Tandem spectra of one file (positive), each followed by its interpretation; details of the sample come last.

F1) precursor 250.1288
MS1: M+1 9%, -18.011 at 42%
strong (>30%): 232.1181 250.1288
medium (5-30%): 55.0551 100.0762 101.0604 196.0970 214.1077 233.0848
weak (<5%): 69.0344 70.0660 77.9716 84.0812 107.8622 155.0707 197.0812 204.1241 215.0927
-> C10H20NO6+; most likely C10H19NO6 as [M+H]+. No structure assigned. Confidence 0.95. RT = 10.8 min.
Annotated peaks: 55.0551 C4H7+ | 100.0762 C5H10NO+ | 101.0604 C5H9O2+ | 196.0970 C10H14NO3+ (3 H2O lost) | 214.1077 C10H16NO4+ (2 H2O lost) | 215.0927 C10H15O5+ (H2O + NH3 lost) | 232.1181 C10H18NO5+ (H2O lost) | 250.1288 C10H20NO6+ precursor
Possible structures for C10H19NO6 [M+H]+ (probability): O=C(O)CCCCNCC1(O)OCC(O)C1O 22% | O=C(O)CCCCNCC(=O)C(O)C(O)CO (in silico) 7% | something else 71%

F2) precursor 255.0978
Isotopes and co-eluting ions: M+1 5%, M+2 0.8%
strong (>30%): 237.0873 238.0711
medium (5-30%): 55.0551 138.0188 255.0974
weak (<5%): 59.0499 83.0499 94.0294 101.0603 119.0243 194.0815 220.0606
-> Composition C11H15N2O5+; not identified further. Confidence 1.00. RT = 10.8 min.
Annotated peaks: 55.0551 C4H7+ | 138.0188 C6H4NO3+ | 237.0873 C11H13N2O4+ (H2O lost) | 238.0711 C11H12NO5+ (NH3 lost) | 255.0974 C11H15N2O5+ precursor

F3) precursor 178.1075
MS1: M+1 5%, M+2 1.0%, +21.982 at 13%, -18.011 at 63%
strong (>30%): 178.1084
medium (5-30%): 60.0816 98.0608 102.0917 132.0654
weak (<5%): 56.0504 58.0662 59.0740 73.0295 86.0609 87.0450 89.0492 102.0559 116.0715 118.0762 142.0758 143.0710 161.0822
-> Composition C7H16NO4+; not identified further. Confidence 0.94. RT = 10.4 min.
Annotated peaks: 56.0504 C3H6N+ | 58.0662 C3H8N+ | 60.0816 C3H10N+ | 73.0295 C3H5O2+ | 86.0609 C4H8NO+ (C3H8O3 lost) | 87.0450 C4H7O2+ (C3H9NO2 lost) | 98.0608 C5H8NO+ (C2H8O3 lost) | 102.0559 C4H8NO2+ (C3H8O2 lost) | 102.0917 C5H12NO+ (C2H4O3 lost) | 116.0715 C5H10NO2+ (C2H6O2 lost) | 132.0654 C5H10NO3+ (C2H6O lost) | 143.0710 C7H11O3+ (H2O + NH3 lost) | 178.1084 C7H16NO4+ precursor

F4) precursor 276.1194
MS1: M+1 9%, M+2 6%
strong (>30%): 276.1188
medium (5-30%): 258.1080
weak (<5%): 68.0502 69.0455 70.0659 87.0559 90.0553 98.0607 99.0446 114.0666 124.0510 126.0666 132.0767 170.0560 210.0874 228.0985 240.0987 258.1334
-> Composition C10H18N3O6+; not identified further. Confidence 0.97. RT = 10.3 min.
Annotated peaks: 68.0502 C4H6N+ | 69.0455 C3H5N2+ | 70.0659 C4H8N+ | 87.0559 C3H7N2O+ | 90.0553 C3H8NO2+ | 98.0607 C5H8NO+ | 99.0446 C5H7O2+ | 114.0666 C4H8N3O+ | 124.0510 C5H6N3O+ | 126.0666 C5H8N3O+ | 132.0767 C4H10N3O2+ | 170.0560 C6H8N3O3+ | 210.0874 C9H12N3O3+ (CH6O3 lost) | 228.0985 C9H14N3O4+ (CH4O2 lost) | 240.0987 C10H14N3O4+ (2 H2O lost) | 258.1080 C10H16N3O5+ (H2O lost) | 276.1188 C10H18N3O6+ precursor

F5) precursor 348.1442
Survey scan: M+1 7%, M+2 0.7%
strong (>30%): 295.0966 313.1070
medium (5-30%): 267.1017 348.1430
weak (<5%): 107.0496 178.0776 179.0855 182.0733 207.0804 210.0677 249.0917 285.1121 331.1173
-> Composition C18H22NO6+; not identified further. Confidence 0.99. RT = 10.8 min.
Annotated peaks: 107.0496 C7H7O+ | 267.1017 C17H15O3+ (CH7NO3 lost) | 295.0966 C18H15O4+ (2 H2O + NH3 lost) | 313.1070 C18H17O5+ (H2O + NH3 lost) | 331.1173 C18H19O6+ (NH3 lost) | 348.1430 C18H22NO6+ precursor

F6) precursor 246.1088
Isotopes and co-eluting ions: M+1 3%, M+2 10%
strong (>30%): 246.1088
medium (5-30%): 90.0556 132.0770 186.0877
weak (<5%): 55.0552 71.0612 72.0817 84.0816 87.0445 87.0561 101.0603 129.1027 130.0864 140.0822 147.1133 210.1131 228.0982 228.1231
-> Ion formula probably C9H16N3O5+. Confidence 0.54. RT = 10.4 min.
Annotated peaks: 55.0552 C4H7+ | 71.0612 C3H7N2+ | 72.0817 C4H10N+ | 84.0816 C5H10N+ | 87.0445 C4H7O2+ | 87.0561 C3H7N2O+ | 90.0556 C3H8NO2+ | 101.0603 C5H9O2+ | 129.1027 C6H13N2O+ | 130.0864 C6H12NO2+ | 132.0770 C4H10N3O2+ | 140.0822 C6H10N3O+ | 147.1133 C6H15N2O2+ (C3HNO3 lost) | 186.0877 C7H12N3O3+ (C2H4O2 lost) | 228.0982 C9H14N3O4+ (H2O lost) | 246.1088 C9H16N3O5+ precursor
Possible structures for C9H15N3O5 [M+H]+ (probability): CN(CC(=O)O)C(=N)NCCCC(=O)C(=O)O (in silico) 18% | something else 82%

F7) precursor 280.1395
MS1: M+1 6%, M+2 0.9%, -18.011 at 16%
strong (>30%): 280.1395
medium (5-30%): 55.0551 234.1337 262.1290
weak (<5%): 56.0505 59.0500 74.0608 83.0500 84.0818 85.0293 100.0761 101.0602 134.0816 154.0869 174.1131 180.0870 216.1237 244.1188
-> C11H22NO7+; most likely C11H21NO7 as [M+H]+. No structure assigned. Class: Carboxylic acids and derivatives. Confidence 0.94. RT = 10.6 min.
Annotated peaks: 55.0551 C4H7+ | 56.0505 C3H6N+ | 59.0500 C3H7O+ | 74.0608 C3H8NO+ | 83.0500 C5H7O+ | 84.0818 C5H10N+ | 85.0293 C4H5O2+ | 100.0761 C5H10NO+ | 101.0602 C5H9O2+ | 134.0816 C5H12NO3+ | 154.0869 C8H12NO2+ | 174.1131 C8H16NO3+ | 180.0870 C6H14NO5+ | 216.1237 C10H18NO4+ (CH2O2 + H2O lost) | 234.1337 C10H20NO5+ (CH2O2 lost) | 244.1188 C11H18NO5+ (2 H2O lost) | 262.1290 C11H20NO6+ (H2O lost) | 280.1395 C11H22NO7+ precursor

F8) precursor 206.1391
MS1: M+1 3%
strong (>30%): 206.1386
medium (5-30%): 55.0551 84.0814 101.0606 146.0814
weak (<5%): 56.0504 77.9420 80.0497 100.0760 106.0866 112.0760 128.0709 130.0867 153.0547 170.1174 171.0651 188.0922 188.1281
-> Composition C9H20NO4+; not identified further. Confidence 1.00. RT = 10.6 min.
Annotated peaks: 55.0551 C4H7+ | 56.0504 C3H6N+ | 80.0497 C5H6N+ | 84.0814 C5H10N+ | 100.0760 C5H10NO+ | 101.0606 C5H9O2+ | 106.0866 C4H12NO2+ | 112.0760 C6H10NO+ (C3H10O3 lost) | 128.0709 C6H10NO2+ (C3H10O2 lost) | 130.0867 C6H12NO2+ (C3H8O2 lost) | 146.0814 C6H12NO3+ (C3H8O lost) | 170.1174 C9H16NO2+ (2 H2O lost) | 188.1281 C9H18NO3+ (H2O lost) | 206.1386 C9H20NO4+ precursor

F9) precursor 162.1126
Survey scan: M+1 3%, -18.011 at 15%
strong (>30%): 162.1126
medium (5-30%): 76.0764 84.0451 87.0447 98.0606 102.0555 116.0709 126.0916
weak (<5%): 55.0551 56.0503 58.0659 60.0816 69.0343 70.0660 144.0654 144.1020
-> Composition C7H16NO3+; not identified further. Confidence 1.00. RT = 10.3 min.
Annotated peaks: 55.0551 C4H7+ | 58.0659 C3H8N+ | 60.0816 C3H10N+ | 69.0343 C4H5O+ (C3H11NO2 lost) | 70.0660 C4H8N+ (C3H8O3 lost) | 76.0764 C3H10NO+ (C4H6O2 lost) | 84.0451 C4H6NO+ (C3H10O2 lost) | 87.0447 C4H7O2+ (C3H9NO lost) | 98.0606 C5H8NO+ (C2H8O2 lost) | 102.0555 C4H8NO2+ (C3H8O lost) | 116.0709 C5H10NO2+ (C2H6O lost) | 126.0916 C7H12NO+ (2 H2O lost) | 144.1020 C7H14NO2+ (H2O lost) | 162.1126 C7H16NO3+ precursor

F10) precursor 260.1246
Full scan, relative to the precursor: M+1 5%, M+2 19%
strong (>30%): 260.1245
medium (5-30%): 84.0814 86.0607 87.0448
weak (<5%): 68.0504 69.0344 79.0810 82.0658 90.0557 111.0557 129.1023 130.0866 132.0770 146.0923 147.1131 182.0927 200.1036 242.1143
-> C10H18N3O5+; most likely C10H17N3O5 as [M+H]+. No structure assigned. Confidence 0.74. RT = 10.5 min.
Annotated peaks: 68.0504 C4H6N+ | 69.0344 C4H5O+ | 82.0658 C5H8N+ | 84.0814 C5H10N+ | 86.0607 C4H8NO+ | 87.0448 C4H7O2+ | 90.0557 C3H8NO2+ | 111.0557 C5H7N2O+ | 129.1023 C6H13N2O+ | 130.0866 C6H12NO2+ | 132.0770 C4H10N3O2+ | 146.0923 C5H12N3O2+ | 147.1131 C6H15N2O2+ | 182.0927 C8H12N3O2+ (C2H6O3 lost) | 200.1036 C8H14N3O3+ (C2H4O2 lost) | 242.1143 C10H16N3O4+ (H2O lost) | 260.1245 C10H18N3O5+ precursor

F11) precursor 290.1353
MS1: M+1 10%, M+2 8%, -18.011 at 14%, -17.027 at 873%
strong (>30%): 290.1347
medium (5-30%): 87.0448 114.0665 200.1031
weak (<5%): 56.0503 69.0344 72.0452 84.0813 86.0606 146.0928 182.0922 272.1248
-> Ion formula probably C11H20N3O6+. Confidence 0.53. RT = 10.8 min.
Annotated peaks: 56.0503 C3H6N+ | 69.0344 C4H5O+ | 72.0452 C3H6NO+ | 84.0813 C5H10N+ | 86.0606 C4H8NO+ | 87.0448 C4H7O2+ | 114.0665 C4H8N3O+ | 146.0928 C5H12N3O2+ | 182.0922 C8H12N3O2+ | 200.1031 C8H14N3O3+ (C3H6O3 lost) | 272.1248 C11H18N3O5+ (H2O lost) | 290.1347 C11H20N3O6+ precursor

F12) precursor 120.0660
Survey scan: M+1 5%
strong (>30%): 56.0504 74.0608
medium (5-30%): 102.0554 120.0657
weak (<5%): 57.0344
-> C4H10NO3+; most likely C4H9NO3 as [M+H]+. No structure assigned. Class: Carboxylic acids and derivatives. Confidence 1.00. RT = 10.7 min.
Annotated peaks: 56.0504 C3H6N+ (CH2O2 + H2O lost) | 74.0608 C3H8NO+ (CH2O2 lost) | 102.0554 C4H8NO2+ (H2O lost) | 120.0657 C4H10NO3+ precursor

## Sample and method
Organism or sample type: Homo sapiens
Instrument: Thermo Q Exactive HF hybrid Orbitrap
Run details: material: feces; clinical group: peanut allergic; chromatography: HILIC; SeQuant ZIC-pHILIC (150 x 2.1 mm,5um); allergic infant: Allergic 8 yrs
Project: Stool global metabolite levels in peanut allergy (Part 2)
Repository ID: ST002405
